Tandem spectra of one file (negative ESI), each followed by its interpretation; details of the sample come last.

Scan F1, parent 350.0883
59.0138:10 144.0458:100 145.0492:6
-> Main product ions: 144.0458 C9H6NO-, 59.0138 C2H3O2-. Ion C16H16NO8-, likely [M-H]- of C16H17NO8; structure open. Estimated probability 0.93. Collision energy 27.5.
Candidates for C16H17NO8 [M-H]-, with the chance of each: 0.07 O=C(O)c1cc(OC2OC(CO)C(O)C(O)C2O)nc2ccccc12 (in silico) | 0.06 O=C(O)c1nc2ccccc2cc1OC1OC(CO)C(O)C(O)C1O (in silico) | 0.87 none of these

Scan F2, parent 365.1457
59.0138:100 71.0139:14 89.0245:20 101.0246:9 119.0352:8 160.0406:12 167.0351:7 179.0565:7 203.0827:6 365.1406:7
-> The ion is C15H25O10-. Estimated probability 0.99. Collision energy 27.5.

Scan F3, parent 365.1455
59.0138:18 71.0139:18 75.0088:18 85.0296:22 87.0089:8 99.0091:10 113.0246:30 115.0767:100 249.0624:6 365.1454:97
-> Ion C15H25O10-, likely [M-H]- of C15H26O10; structure open. Likely class: Fatty Acyls. Estimated probability 0.99. Collision energy 27.5.

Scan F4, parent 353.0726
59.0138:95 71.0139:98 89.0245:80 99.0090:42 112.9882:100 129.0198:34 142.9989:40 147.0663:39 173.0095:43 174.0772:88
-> The ion is C12H17O12-. Estimated probability 0.99. Collision energy 27.5.

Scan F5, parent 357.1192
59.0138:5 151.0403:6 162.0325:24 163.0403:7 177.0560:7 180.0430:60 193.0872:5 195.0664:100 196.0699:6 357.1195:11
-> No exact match. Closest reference: Syringin, COc1cc(C=CCO)cc(OC)c1OC1OC(CO)C(O)C(O)C1O ([M-H]- 371.1348), shifted by -14.0157 (-CH2). Formula C16H22O9, [M-H]-. The scaffold is a hypothesis. Collision energy 27.5.

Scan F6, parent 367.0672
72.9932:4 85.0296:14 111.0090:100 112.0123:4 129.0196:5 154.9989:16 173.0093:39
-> Ion C16H15O10-, likely [M-H]- of C16H16O10; structure open. Estimated probability 1.00. Collision energy 27.5.
Candidates for C16H16O10 [M-H]-, with the chance of each: 0.16 COc1cc(C=CC(=O)OC(C(=O)O)C(CC(=O)O)C(=O)O)ccc1O (in silico) | 0.04 COc1cc(C=CC(=O)OC(=O)CC(O)(CC(=O)O)C(=O)O)ccc1O | 0.80 none of these

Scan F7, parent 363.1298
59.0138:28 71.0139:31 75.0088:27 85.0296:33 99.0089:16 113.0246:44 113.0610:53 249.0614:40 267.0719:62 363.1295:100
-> The ion is C15H23O10-. Estimated probability 1.00. Collision energy 27.5.

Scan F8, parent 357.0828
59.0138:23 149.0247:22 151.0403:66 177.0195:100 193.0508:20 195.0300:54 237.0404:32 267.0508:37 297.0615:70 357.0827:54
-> The ion is C15H17O10-. Estimated probability 1.00. Collision energy 27.5.

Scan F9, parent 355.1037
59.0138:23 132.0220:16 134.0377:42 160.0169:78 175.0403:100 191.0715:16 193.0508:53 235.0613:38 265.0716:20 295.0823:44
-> Peaks explained: 193.0508 C10H9O4-, 175.0403 C10H7O3-. The ion is C16H19O9-. Likely class: Cinnamic acids and derivatives. Estimated probability 1.00. Collision energy 27.5.

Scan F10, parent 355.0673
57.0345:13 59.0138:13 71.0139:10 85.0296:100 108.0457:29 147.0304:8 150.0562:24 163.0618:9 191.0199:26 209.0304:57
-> Neutral losses: C9H6O2 (a coumaroyl unit) to 209.0304. Marker ions: 59.0138 acetate or sugar cross-ring ion. C15H16O10, [M-H]-: Coumaroyl + C6H9O8 or an isomer (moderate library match). O=C(C=Cc1ccc(O)cc1)OC(C(=O)O)C(O)C(O)C(O)C(=O)O. Compound class: Organic oxygen compounds / Organooxygen compounds. Collision energy 27.5.

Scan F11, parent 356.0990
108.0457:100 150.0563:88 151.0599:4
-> Ion C15H18NO9-, likely [M-H]- of C15H19NO9; structure open. Estimated probability 0.99. Collision energy 27.5.

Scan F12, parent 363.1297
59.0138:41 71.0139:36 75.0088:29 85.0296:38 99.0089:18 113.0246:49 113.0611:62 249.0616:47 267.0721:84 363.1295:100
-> Main product ions: 267.0721 C9H15O9-, 113.0611 C6H9O2-, 113.0246 C5H5O3-. The ion is C15H23O10-. Estimated probability 1.00. Collision energy 27.5.

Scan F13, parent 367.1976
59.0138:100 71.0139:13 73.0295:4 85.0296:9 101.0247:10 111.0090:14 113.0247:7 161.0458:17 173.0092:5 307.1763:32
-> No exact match. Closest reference: 2-(hydroxymethyl)-6-(3-hydroxy-6-methylheptoxy)oxane-3,4,5-triol, CC(C)CCC(O)CCOC1OC(CO)C(O)C(O)C1O ([M+HCOO]- 353.1817), shifted by +14.0157 (+CH2). So [M+HCOO]- of C15H30O7. Likely change: one more CH2 (methylated form or homolog). The formula is firmer than the structure. Collision energy 27.5.

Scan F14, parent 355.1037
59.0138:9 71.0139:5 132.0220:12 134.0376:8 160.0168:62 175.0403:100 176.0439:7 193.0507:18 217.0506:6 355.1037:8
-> Ion C16H19O9-, likely [M-H]- of C16H20O9; structure open. Likely class: Cinnamic acids and derivatives. Estimated probability 1.00. Collision energy 27.5.
Candidates for C16H20O9 [M-H]-, with the chance of each: 0.47 COc1cc(C=CC(=O)OC2C(O)OC(CO)C(O)C2O)ccc1O | 0.04 HY-N2723, COc1cc(C=CC(=O)OCC2OC(O)C(O)C(O)C2O)ccc1O | 0.04 Feruloyl Hexoside, COc1cc(C=CC(=O)OC2OC(CO)C(O)C(O)C2O)ccc1O | 0.45 none of these

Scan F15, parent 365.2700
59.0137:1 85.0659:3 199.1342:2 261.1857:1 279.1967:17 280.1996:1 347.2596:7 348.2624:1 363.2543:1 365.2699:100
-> Ion C22H37O4-, likely [M-H]- of C22H38O4; structure open. Estimated probability 1.00. Collision energy 27.5.
Candidates for C22H38O4 [M-H]-, with the chance of each: 0.09 CCCCC(O)c1oc(CCCCCCCCCCC(=O)O)c(C)c1C (in silico) | 0.06 CC(C)=CCCC(C)(O)CCC1CCC(=O)C1CCCCCCC(=O)O | 0.85 none of these

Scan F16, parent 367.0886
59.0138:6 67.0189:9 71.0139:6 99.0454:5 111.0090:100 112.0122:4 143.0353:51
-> Ion C13H19O12-, likely [M-H]- of C13H20O12; structure open. Estimated probability 0.98. Collision energy 27.5.

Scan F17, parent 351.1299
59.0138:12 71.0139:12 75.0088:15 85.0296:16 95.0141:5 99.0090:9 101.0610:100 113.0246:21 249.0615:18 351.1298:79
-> Main product ions: 249.0615 C9H13O8-, 113.0246 C5H5O3-, 101.0610 C5H9O2-. Ion C14H23O10-, likely [M-H]- of C14H24O10; structure open. Estimated probability 0.99. Collision energy 27.5.

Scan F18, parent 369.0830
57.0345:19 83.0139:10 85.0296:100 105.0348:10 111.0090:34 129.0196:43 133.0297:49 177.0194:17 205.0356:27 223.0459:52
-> Ion C16H17O10-, likely [M-H]- of C16H18O10; structure open. Estimated probability 0.96. Collision energy 27.5.
Candidates for C16H18O10 [M-H]-, with the chance of each: 0.09 COC(C(O)C(=O)O)C(O)C(OC(=O)C=Cc1ccc(O)cc1)C(=O)O (in silico) | 0.04 COC(C(OC(=O)C=Cc1ccc(O)cc1)C(=O)O)C(O)C(O)C(=O)O (in silico) | 0.87 none of these

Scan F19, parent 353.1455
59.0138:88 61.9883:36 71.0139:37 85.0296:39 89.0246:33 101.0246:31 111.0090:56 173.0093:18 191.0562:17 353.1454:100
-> Precursor ion composition C14H25O10-; no structure assigned. Collision energy 27.5.

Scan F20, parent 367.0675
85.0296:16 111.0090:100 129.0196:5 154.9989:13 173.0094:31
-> Ion C16H15O10-, likely [M-H]- of C16H16O10; structure open. Likely class: Carboxylic acids and derivatives. Estimated probability 1.00. Collision energy 27.5.
Candidates for C16H16O10 [M-H]-, with the chance of each: 0.16 COc1cc(C=CC(=O)OC(C(=O)O)C(CC(=O)O)C(=O)O)ccc1O (in silico) | 0.04 COc1cc(C=CC(=O)OC(=O)CC(O)(CC(=O)O)C(=O)O)ccc1O | 0.80 none of these

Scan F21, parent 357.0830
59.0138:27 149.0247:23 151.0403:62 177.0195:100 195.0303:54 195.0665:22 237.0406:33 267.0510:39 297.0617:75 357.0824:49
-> The ion is C15H17O10-. Estimated probability 1.00. Collision energy 27.5.

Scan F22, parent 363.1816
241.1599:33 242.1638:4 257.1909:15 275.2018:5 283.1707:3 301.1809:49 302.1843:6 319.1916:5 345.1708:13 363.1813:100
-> Fragments: 301.1809 C19H25O3-, 257.1909 C18H25O-, 241.1599 C17H21O-. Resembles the [M-H]- spectrum of a known compound (C=C1CC2(C(=O)O)CC1CCC2C1(C)CCCC2(C)C(=O)OC(O)C21, m/z 347.1864); the precursor differs by +O. That gives C20H28O6 ([M-H]-). Most simply an extra oxygen (hydroxylated or oxidized form), position undetermined. The formula is firmer than the structure. Collision energy 27.5.

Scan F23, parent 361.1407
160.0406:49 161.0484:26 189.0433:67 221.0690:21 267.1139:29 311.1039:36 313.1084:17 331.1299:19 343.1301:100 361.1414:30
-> Main product ions: 343.1301 C18H19N2O5-, 160.0406 C9H6NO2-. Ion C18H21N2O6-, likely [M-H]- of C18H22N2O6; structure open. Estimated probability 0.93. Collision energy 27.5.

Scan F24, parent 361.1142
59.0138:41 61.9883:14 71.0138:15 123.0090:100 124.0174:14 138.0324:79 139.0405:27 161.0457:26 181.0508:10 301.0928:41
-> The ion is C15H21O10-. Likely class: Organooxygen compounds. Estimated probability 1.00. Collision energy 27.5.

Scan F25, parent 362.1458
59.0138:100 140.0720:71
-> Fragment formulas: 140.0720 C7H10NO2-, 59.0138 C2H3O2-. The ion is C15H24NO9-. Estimated probability 0.95. Collision energy 27.5.

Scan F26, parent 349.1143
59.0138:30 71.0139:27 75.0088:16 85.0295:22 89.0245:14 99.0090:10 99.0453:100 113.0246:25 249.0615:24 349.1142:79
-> The ion is C14H21O10-. Estimated probability 1.00. Collision energy 27.5.

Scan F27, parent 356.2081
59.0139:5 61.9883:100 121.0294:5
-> The ion is C18H30NO6-. Estimated probability 0.90. Collision energy 27.5.

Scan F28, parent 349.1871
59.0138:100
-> Ion C16H29O8-, likely [M-H]- of C16H30O8; structure open. Likely class: Fatty Acyls. Estimated probability 0.97. Collision energy 27.5.

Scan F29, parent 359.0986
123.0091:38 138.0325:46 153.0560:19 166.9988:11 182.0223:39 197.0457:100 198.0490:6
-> Peaks explained: 197.0457 C9H9O5-, 153.0560 C8H9O3-. Ion C15H19O10-, likely [M-H]- of C15H20O10; structure open. Estimated probability 0.99. Collision energy 27.5.

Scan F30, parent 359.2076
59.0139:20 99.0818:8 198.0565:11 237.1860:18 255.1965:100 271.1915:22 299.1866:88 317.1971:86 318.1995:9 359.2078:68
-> Peaks explained: 299.1866 C16H27O5-, 255.1965 C15H27O3-. The ion is C18H31O7-. Estimated probability 1.00. Collision energy 27.5.

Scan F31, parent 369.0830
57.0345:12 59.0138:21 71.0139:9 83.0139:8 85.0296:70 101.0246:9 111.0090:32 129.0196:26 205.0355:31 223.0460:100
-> Ion C16H17O10-, likely [M-H]- of C16H18O10; structure open. Estimated probability 0.99. Collision energy 27.5.
Candidates for C16H18O10 [M-H]-, with the chance of each: 0.09 COC(C(O)C(=O)O)C(O)C(OC(=O)C=Cc1ccc(O)cc1)C(=O)O (in silico) | 0.04 COC(C(OC(=O)C=Cc1ccc(O)cc1)C(=O)O)C(O)C(O)C(=O)O (in silico) | 0.87 none of these

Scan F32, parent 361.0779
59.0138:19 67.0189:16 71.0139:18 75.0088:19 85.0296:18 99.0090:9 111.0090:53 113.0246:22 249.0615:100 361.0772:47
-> The ion is C14H17O11-. Likely class: Organooxygen compounds. Estimated probability 0.97. Collision energy 27.5.

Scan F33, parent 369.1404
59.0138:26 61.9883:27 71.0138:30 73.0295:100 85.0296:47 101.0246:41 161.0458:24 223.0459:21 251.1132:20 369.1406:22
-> The ion is C14H25O11-. Estimated probability 1.00. Collision energy 27.5.

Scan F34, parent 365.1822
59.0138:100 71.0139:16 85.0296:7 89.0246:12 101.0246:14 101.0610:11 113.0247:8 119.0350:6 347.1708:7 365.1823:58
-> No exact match. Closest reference: a known compound, CC1=C(COC2OC(CO)C(O)C(O)C2O)C(C(CO)C(=O)O)CC1 ([M-H]- 361.1504), shifted by +4.0313 (+H4). Likely C16H30O9, observed as [M-H]-. Probably four more hydrogens; the site is not known. The formula is firmer than the structure. Collision energy 27.5.

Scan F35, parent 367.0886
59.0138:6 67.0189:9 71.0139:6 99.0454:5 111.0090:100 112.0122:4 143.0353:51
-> Ion C13H19O12-, likely [M-H]- of C13H20O12; structure open. Estimated probability 0.98. Collision energy 27.5.

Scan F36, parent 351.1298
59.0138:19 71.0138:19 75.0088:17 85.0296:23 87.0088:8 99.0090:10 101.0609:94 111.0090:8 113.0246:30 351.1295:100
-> Fragment formulas: 113.0246 C5H5O3-, 101.0609 C5H9O2-, 85.0296 C4H5O2-, 75.0088 C2H3O3-, 71.0138 C3H3O2-, 59.0138 C2H3O2-. Ion C14H23O10-, likely [M-H]- of C14H24O10; structure open. Estimated probability 0.99. Collision energy 27.5.

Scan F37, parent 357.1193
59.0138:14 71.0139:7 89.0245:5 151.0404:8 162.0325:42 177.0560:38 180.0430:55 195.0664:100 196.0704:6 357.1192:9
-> Main product ions: 195.0664 C10H11O4-, 177.0560 C10H9O3-, 59.0138 C2H3O2-. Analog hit: Syringin | COc1cc(C=CCO)cc(OC)c1OC1OC(CO)C(O)C(O)C1O | [M-H]- | delta -14.0157 | -CH2. Formula C16H22O9, [M-H]-. The scaffold is a hypothesis. Collision energy 27.5.

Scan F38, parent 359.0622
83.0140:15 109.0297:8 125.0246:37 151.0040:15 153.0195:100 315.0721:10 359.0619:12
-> Assigned ions: 315.0721 C13H15O9-, 153.0195 C7H5O4-, 125.0246 C6H5O3-, 109.0297 C6H5O2-, 83.0140 C4H3O2-. Ion C14H15O11-, likely [M-H]- of C14H16O11; structure open. Estimated probability 1.00. Collision energy 27.5.
Candidates for C14H16O11 [M-H]-, with the chance of each: 0.09 O=C(O)C(=O)c1c(O)cc(OC2OC(CO)C(O)C(O)C2O)cc1O (in silico) | 0.04 O=C(O)C(=O)c1c(O)cc(O)cc1OC1OC(CO)C(O)C(O)C1O (in silico) | 0.87 none of these

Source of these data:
Organism listed for the study: Ziziphus jujuba
Acquired on: Q Exactive
Title: Reference metabolome of Ziziphus jujuba, several tissues, redundant spectra removed
